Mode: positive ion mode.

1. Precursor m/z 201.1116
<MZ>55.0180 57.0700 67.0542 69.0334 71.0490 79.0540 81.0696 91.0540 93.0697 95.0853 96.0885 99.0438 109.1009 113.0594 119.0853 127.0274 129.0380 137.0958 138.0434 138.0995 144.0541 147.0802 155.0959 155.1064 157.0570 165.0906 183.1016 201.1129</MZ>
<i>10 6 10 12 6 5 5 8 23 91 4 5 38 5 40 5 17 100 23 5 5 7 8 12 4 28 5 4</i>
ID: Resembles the [M+H]+ spectrum of Azelaic acid (O=C(O)CCCCCCCC(=O)O, m/z 189.1121); the precursor differs by +C. Ion C10H17O4+, neutral C10H16O4. The link is tentative. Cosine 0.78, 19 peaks. Elutes at 3.8 min.
Peaks: 55.0180 = C3H3O+ | 67.0542 = C5H7+ | 69.0334 = C4H5O+ | 71.0490 = C4H7O+ | 79.0540 = C6H7+ | 81.0696 = C6H9+ | 91.0540 = C7H7+ | 93.0697 = C7H9+ | 95.0853 = C7H11+ | 99.0438 = C5H7O2+ | 109.1009 = C8H13+ | 119.0853 = C9H11+ | 137.0958 = C9H13O+ | 147.0802 = C10H11O+ | 155.1064 = C9H15O2+ | 165.0906 = C10H13O2+ | 183.1016 = C10H15O3+ | 201.1129 = C10H17O4+ (precursor)

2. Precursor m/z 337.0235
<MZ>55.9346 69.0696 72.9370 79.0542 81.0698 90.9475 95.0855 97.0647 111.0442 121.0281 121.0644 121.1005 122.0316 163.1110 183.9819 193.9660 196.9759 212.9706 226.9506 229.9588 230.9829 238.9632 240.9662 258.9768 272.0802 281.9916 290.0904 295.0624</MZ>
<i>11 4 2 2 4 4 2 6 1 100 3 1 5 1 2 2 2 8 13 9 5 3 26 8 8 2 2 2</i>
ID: No confident match or formula. Elutes at 2.3 min.

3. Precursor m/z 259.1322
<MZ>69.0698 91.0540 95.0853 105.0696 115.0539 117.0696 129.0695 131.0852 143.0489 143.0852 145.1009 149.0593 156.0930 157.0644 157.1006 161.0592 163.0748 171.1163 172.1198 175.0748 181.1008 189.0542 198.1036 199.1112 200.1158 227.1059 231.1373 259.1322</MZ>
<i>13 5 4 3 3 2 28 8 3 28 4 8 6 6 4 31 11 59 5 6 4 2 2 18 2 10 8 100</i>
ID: The ion is C16H19O3+. Elutes at 4.9 min.
Peaks: 69.0698 = C5H9+ | 91.0540 = C7H7+ | 95.0853 = C7H11+ | 105.0696 = C8H9+ | 115.0539 = C9H7+ | 117.0696 = C9H9+ | 129.0695 = C10H9+ | 131.0852 = C10H11+ | 143.0489 = C10H7O+ | 143.0852 = C11H11+ | 145.1009 = C11H13+ | 149.0593 = C9H9O2+ | 156.0930 = C12H12+• | 157.0644 = C11H9O+ | 157.1006 = C12H13+ | 161.0592 = C10H9O2+ | 163.0748 = C10H11O2+ | 171.1163 = C13H15+ | 175.0748 = C11H11O2+ | 181.1008 = C14H13+ | 199.1112 = C14H15O+ | 227.1059 = C15H15O2+ | 231.1373 = C15H19O2+ | 259.1322 = C16H19O3+ (precursor)

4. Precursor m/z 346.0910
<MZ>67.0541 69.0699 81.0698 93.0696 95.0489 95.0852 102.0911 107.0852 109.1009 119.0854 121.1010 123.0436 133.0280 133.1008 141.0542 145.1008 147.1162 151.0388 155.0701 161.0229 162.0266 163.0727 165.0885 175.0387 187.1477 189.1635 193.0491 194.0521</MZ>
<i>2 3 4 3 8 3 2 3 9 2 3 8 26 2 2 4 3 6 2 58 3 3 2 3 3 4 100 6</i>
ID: The ion is C17H16NO7+. Elutes at 3.6 min.
Peaks: 81.0698 = C6H9+ | 95.0489 = C6H7O+ | 123.0436 = C7H7O2+ | 133.0280 = C8H5O2+ | 151.0388 = C8H7O3+ | 161.0229 = C9H5O3+ | 193.0491 = C10H9O4+

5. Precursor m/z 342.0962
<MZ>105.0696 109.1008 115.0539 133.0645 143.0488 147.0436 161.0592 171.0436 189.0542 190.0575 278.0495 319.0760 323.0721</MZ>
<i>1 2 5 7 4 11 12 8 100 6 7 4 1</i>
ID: The ion is C18H16NO6+. Class: Benzene and substituted derivatives. Elutes at 4.0 min.
Peaks: 115.0539 = C9H7+ | 133.0645 = C9H9O+ | 143.0488 = C10H7O+ | 147.0436 = C9H7O2+ | 161.0592 = C10H9O2+ | 171.0436 = C11H7O2+ | 189.0542 = C11H9O3+

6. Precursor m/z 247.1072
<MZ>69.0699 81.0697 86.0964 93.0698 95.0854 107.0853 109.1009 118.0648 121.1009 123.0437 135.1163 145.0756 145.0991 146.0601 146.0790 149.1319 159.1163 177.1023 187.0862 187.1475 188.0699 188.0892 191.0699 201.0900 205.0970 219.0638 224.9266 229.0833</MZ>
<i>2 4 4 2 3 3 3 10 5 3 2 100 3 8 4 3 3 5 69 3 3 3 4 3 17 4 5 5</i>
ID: Ion C13H15N2O3+, likely [M+H]+ of C13H14N2O3; structure open. Elutes at 1.8 min.
Peaks: 81.0697 = C6H9+ | 118.0648 = C8H8N+ | 145.0756 = C9H9N2+ | 146.0601 = C9H8NO+ | 177.1023 = C10H13N2O+ | 187.0862 = C11H11N2O+ | 205.0970 = C11H13N2O2+

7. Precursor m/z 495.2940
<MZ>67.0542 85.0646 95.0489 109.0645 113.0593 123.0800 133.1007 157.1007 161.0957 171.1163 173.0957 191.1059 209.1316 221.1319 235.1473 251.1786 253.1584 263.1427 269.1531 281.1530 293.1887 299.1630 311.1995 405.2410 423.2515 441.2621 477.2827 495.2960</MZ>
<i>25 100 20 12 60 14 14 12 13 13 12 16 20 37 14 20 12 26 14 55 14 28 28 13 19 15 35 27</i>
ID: Ion C27H43O8+, likely [M+H]+ of C27H42O8; structure open. Elutes at 3.7 min.
Peaks: 67.0542 = C5H7+ | 85.0646 = C5H9O+ | 95.0489 = C6H7O+ | 109.0645 = C7H9O+ | 113.0593 = C6H9O2+ | 123.0800 = C8H11O+ | 133.1007 = C10H13+ | 157.1007 = C12H13+ | 161.0957 = C11H13O+ | 171.1163 = C13H15+ | 173.0957 = C12H13O+ | 191.1059 = C12H15O2+ | 209.1316 = C16H17+ | 221.1319 = C17H17+ | 235.1473 = C18H19+ | 251.1786 = C19H23+ | 253.1584 = C18H21O+ | 263.1427 = C19H19O+ | 269.1531 = C18H21O2+ | 405.2410 = C27H33O3+ | 423.2515 = C27H35O4+ | 441.2621 = C27H37O5+ | 477.2827 = C27H41O7+ | 495.2960 = C27H43O8+ (precursor)

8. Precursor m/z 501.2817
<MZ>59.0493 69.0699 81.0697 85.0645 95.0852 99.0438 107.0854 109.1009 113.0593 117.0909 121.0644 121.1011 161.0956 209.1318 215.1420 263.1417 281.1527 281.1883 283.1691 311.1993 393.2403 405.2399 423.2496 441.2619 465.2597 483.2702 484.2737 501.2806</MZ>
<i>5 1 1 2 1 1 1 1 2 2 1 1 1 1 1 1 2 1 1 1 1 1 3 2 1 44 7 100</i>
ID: Ion C27H42NaO7+, likely [M+Na]+ of C27H42O7; structure open. Elutes at 4.8 min.
Candidates for C27H42O7 [M+Na]+, with the chance of each: CC(C)(O)CCC(O)C(C)(O)C1CCC2(O)C3=CC(=O)C4CC(=O)C(O)CC4(C)C3CCC12C: 27% | CC1(C)CCC(C(C)(O)C2CCC3(O)C4=CC(=O)C5(O)CC(O)C(O)CC5(C)C4CCC23C)O1: 6% | CC(C)(O)CCC(O)C(C)(O)C1CC=C2C3=C(CCC21C)C1(C)CC(O)C(O)CC1(O)C(=O)C3: 5% | something else: 62%
Peaks: 59.0493 = C3H7O+ | 85.0645 = C5H9O+ | 113.0593 = C6H9O2+ | 117.0909 = C6H13O2+ | 423.2496 = C25H36NaO4+ | 441.2619 = C27H37O5+ | 483.2702 = C27H40NaO6+ | 501.2806 = C27H42NaO7+ (precursor)

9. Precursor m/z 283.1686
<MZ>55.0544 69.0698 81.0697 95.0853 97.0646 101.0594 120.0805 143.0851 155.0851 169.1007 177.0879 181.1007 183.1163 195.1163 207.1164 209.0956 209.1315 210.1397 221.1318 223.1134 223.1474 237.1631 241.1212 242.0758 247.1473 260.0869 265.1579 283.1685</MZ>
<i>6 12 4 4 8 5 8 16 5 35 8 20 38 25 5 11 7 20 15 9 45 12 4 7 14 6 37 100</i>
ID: Level 4: C19H23O2+. Elutes at 4.8 min.
Peaks: 55.0544 = C4H7+ | 69.0698 = C5H9+ | 81.0697 = C6H9+ | 95.0853 = C7H11+ | 97.0646 = C6H9O+ | 101.0594 = C5H9O2+ | 143.0851 = C11H11+ | 155.0851 = C12H11+ | 169.1007 = C13H13+ | 181.1007 = C14H13+ | 183.1163 = C14H15+ | 195.1163 = C15H15+ | 207.1164 = C16H15+ | 209.0956 = C15H13O+ | 209.1315 = C16H17+ | 210.1397 = C16H18+• | 221.1318 = C17H17+ | 223.1474 = C17H19+ | 237.1631 = C18H21+ | 241.1212 = C16H17O2+ | 247.1473 = C19H19+ | 265.1579 = C19H21O+ | 283.1685 = C19H23O2+ (precursor)

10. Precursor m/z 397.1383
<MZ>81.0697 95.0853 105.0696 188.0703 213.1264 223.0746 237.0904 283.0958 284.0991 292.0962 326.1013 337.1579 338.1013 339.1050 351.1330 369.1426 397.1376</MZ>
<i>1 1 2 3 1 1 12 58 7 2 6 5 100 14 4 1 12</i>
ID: Ion formula probably C21H21N2O6+. Elutes at 4.2 min.
Peaks: 237.0904 = C16H13O2+ | 283.0958 = C17H15O4+ | 326.1013 = C18H16NO5+ | 338.1013 = C19H16NO5+ | 351.1330 = C20H19N2O4+ | 397.1376 = C21H21N2O6+ (precursor)

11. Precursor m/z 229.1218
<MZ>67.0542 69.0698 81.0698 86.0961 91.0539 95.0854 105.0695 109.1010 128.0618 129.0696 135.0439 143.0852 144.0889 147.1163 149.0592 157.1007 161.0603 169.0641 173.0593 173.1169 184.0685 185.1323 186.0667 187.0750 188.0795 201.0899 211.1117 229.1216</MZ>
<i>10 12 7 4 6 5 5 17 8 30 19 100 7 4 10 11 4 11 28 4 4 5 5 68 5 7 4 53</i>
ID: The ion is C15H17O2+. Elutes at 4.6 min.
Peaks: 67.0542 = C5H7+ | 69.0698 = C5H9+ | 81.0698 = C6H9+ | 91.0539 = C7H7+ | 95.0854 = C7H11+ | 105.0695 = C8H9+ | 109.1010 = C8H13+ | 129.0696 = C10H9+ | 135.0439 = C8H7O2+ | 143.0852 = C11H11+ | 147.1163 = C11H15+ | 149.0592 = C9H9O2+ | 157.1007 = C12H13+ | 161.0603 = C10H9O2+ | 169.0641 = C12H9O+ | 173.0593 = C11H9O2+ | 185.1323 = C14H17+ | 187.0750 = C12H11O2+ | 201.0899 = C13H13O2+ | 229.1216 = C15H17O2+ (precursor)

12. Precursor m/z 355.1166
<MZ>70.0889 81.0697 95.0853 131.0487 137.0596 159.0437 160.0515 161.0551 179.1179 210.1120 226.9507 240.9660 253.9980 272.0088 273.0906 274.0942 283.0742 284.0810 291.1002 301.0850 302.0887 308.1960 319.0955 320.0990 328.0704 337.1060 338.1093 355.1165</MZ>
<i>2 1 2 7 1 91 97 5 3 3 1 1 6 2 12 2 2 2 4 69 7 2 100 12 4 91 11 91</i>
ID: The ion is C20H19O6+. Elutes at 4.0 min.
Peaks: 131.0487 = C9H7O+ | 159.0437 = C10H7O2+ | 160.0515 = C10H8O2+• | 273.0906 = C19H13O2+ | 301.0850 = C20H13O3+ | 319.0955 = C20H15O4+ | 337.1060 = C20H17O5+ | 355.1165 = C20H19O6+ (precursor)

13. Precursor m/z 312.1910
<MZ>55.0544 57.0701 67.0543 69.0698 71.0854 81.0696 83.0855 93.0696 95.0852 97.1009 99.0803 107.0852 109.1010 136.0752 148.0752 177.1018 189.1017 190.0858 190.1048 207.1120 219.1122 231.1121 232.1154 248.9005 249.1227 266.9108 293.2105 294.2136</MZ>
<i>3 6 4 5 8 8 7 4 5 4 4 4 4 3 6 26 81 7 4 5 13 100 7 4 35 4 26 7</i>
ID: Ion C15H26N3O4+, likely [M+NH4]+ of C15H22N2O4; structure open. Class: Benzene and substituted derivatives. Elutes at 0.4 min.
Candidates for C15H22N2O4 [M+NH4]+, with the chance of each: CCOC(c1ccc(NC(C)=O)cc1)C(CO)NC(C)=O (in silico): 12% | something else: 88%
Peaks: 57.0701 = C4H9+ | 67.0543 = C5H7+ | 69.0698 = C5H9+ | 71.0854 = C5H11+ | 81.0696 = C6H9+ | 83.0855 = C6H11+ | 93.0696 = C7H9+ | 95.0852 = C7H11+ | 109.1010 = C8H13+ | 148.0752 = C9H10NO+ | 177.1018 = C10H13N2O+ | 207.1120 = C11H15N2O2+ | 219.1122 = C12H15N2O2+ | 231.1121 = C13H15N2O2+ | 249.1227 = C13H17N2O3+

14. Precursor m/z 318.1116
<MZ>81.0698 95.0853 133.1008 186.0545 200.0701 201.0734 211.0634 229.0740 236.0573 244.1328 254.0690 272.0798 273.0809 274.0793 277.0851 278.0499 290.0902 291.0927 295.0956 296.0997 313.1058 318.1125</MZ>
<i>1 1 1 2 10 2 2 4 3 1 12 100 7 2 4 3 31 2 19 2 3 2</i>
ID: Unassigned. Elutes at 4.3 min.

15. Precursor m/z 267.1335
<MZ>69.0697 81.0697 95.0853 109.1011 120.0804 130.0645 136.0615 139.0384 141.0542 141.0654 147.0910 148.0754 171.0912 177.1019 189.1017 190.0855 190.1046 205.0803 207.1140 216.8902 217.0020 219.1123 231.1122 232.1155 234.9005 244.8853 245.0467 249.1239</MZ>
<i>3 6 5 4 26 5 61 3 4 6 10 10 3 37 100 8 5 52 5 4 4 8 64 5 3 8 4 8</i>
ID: Ion C13H19N2O4+, likely [M+H]+ of C13H18N2O4; structure open. Class: Benzene and substituted derivatives. Elutes at 0.5 min.
Candidates for C13H18N2O4 [M+H]+, with the chance of each: CC(=O)Nc1ccc(C(O)C(CO)NC(C)=O)cc1 (in silico): 18% | something else: 82%
Peaks: 81.0697 = C6H9+ | 95.0853 = C7H11+ | 120.0804 = C8H10N+ | 130.0645 = C9H8N+ | 141.0654 = C6H9N2O2+ | 147.0910 = C9H11N2+ | 148.0754 = C9H10NO+ | 177.1019 = C10H13N2O+ | 189.1017 = C11H13N2O+ | 190.0855 = C11H12NO2+ | 219.1123 = C12H15N2O2+ | 231.1122 = C13H15N2O2+

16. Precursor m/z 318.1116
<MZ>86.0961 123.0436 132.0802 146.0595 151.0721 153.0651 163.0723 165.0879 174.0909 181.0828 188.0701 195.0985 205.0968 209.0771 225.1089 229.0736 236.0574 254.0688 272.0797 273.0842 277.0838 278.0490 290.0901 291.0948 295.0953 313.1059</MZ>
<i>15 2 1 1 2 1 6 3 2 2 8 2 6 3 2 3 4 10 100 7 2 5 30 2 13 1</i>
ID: No confident match or formula. Elutes at 3.0 min.

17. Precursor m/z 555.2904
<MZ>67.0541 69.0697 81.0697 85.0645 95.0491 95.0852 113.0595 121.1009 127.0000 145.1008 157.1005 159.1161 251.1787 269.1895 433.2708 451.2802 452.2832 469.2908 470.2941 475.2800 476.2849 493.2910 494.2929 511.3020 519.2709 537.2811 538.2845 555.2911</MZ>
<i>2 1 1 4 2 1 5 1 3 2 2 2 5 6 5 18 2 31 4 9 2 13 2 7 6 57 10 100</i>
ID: Ion C30H44NaO8+, likely [M+Na]+ of C30H44O8; structure open. Elutes at 5.7 min.
Peaks: 85.0645 = C5H9O+ | 113.0595 = C6H9O2+ | 127.0000 = C3H4NaO4+ | 251.1787 = C19H23+ | 269.1895 = C19H25O+ | 433.2708 = C27H38NaO3+ | 451.2802 = C27H40NaO4+ | 469.2908 = C27H42NaO5+ | 475.2800 = C29H40NaO4+ | 493.2910 = C29H42NaO5+ | 511.3020 = C29H44NaO6+ | 537.2811 = C30H42NaO7+ | 555.2911 = C30H44NaO8+ (precursor)

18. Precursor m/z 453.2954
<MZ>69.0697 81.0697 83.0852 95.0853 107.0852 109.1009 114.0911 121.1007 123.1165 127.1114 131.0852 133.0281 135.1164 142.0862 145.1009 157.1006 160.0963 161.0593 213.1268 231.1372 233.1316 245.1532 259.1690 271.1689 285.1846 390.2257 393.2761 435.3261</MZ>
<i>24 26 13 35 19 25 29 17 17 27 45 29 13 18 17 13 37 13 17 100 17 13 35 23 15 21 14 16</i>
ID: Ion C24H41N2O6+, likely [M+NH4]+ of C24H37NO6; structure open. Elutes at 5.0 min.
Peaks: 69.0697 = C5H9+ | 81.0697 = C6H9+ | 83.0852 = C6H11+ | 95.0853 = C7H11+ | 107.0852 = C8H11+ | 109.1009 = C8H13+ | 114.0911 = C6H12NO+ | 123.1165 = C9H15+ | 127.1114 = C8H15O+ | 131.0852 = C10H11+ | 133.0281 = C8H5O2+ | 135.1164 = C10H15+ | 142.0862 = C7H12NO2+ | 145.1009 = C11H13+ | 157.1006 = C12H13+ | 160.0963 = C7H14NO3+ | 161.0593 = C10H9O2+ | 213.1268 = C15H17O+ | 231.1372 = C15H19O2+ | 233.1316 = C18H17+ | 245.1532 = C16H21O2+ | 259.1690 = C17H23O2+ | 390.2257 = C22H32NO5+

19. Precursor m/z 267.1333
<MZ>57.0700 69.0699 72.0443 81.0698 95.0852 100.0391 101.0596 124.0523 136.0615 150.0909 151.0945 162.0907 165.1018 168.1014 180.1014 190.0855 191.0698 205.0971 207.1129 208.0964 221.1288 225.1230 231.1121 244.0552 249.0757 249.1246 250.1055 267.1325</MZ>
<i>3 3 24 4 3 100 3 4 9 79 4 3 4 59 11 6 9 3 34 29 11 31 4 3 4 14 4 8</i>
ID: Ion C13H19N2O4+, likely [M+H]+ of C13H18N2O4; structure open. Elutes at 3.1 min.
Peaks: 72.0443 = C3H6NO+ | 100.0391 = C4H6NO2+ | 150.0909 = C9H12NO+ | 168.1014 = C9H14NO2+ | 180.1014 = C10H14NO2+ | 190.0855 = C11H12NO2+ | 191.0698 = C11H11O3+ | 207.1129 = C11H15N2O2+ | 208.0964 = C11H14NO3+ | 221.1288 = C12H17N2O2+ | 225.1230 = C11H17N2O3+ | 267.1325 = C13H19N2O4+ (precursor)

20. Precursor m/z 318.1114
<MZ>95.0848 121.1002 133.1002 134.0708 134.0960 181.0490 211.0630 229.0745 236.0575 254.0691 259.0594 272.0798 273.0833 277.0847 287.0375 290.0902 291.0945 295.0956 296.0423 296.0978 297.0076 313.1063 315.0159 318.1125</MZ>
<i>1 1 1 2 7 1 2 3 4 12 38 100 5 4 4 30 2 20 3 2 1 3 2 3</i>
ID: Unassigned. Elutes at 4.5 min.

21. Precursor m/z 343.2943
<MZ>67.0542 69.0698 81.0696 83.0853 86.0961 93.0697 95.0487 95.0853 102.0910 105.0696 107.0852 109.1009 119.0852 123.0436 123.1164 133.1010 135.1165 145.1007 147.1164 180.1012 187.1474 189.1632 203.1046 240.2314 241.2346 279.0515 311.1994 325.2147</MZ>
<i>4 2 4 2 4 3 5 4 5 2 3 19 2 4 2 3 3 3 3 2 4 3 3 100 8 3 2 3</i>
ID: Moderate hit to Lauramidopropyl betaine, CCCCCCCCCCCC(=O)NCCC[N+](C)(C)CC(=O)O; C19H39N2O3 as [M]+. The formula is firmer than the structure. Branching and double-bond position are not determined by this spectrum. (Organic acids and derivatives / Carboxylic acids and derivatives). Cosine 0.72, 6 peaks. Elutes at 5.2 min.
Peaks: 67.0542 = C5H7+ | 95.0853 = C7H11+ | 109.1009 = C8H13+ | 240.2314 = C15H30NO+

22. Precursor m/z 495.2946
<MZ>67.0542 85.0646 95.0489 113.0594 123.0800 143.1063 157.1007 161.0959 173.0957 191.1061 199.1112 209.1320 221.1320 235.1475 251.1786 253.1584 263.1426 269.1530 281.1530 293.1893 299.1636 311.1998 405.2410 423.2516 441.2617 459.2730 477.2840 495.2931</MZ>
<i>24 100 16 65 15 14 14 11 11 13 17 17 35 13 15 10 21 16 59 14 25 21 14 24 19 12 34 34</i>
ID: Ion C27H43O8+, likely [M+H]+ of C27H42O8; structure open. Elutes at 4.2 min.
Peaks: 67.0542 = C5H7+ | 85.0646 = C5H9O+ | 95.0489 = C6H7O+ | 113.0594 = C6H9O2+ | 123.0800 = C8H11O+ | 143.1063 = C8H15O2+ | 157.1007 = C12H13+ | 161.0959 = C11H13O+ | 173.0957 = C12H13O+ | 191.1061 = C12H15O2+ | 199.1112 = C14H15O+ | 209.1320 = C16H17+ | 221.1320 = C17H17+ | 235.1475 = C18H19+ | 251.1786 = C19H23+ | 253.1584 = C18H21O+ | 263.1426 = C19H19O+ | 269.1530 = C18H21O2+ | 405.2410 = C27H33O3+ | 423.2516 = C27H35O4+ | 441.2617 = C27H37O5+ | 459.2730 = C27H39O6+ | 477.2840 = C27H41O7+ | 495.2931 = C27H43O8+ (precursor)

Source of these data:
Species: Alternaria
Mass spectrometer: Q Exactive
Sample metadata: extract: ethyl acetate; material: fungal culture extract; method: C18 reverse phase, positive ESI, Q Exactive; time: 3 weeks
Study: Chemical and Genetic Fungal Diversity
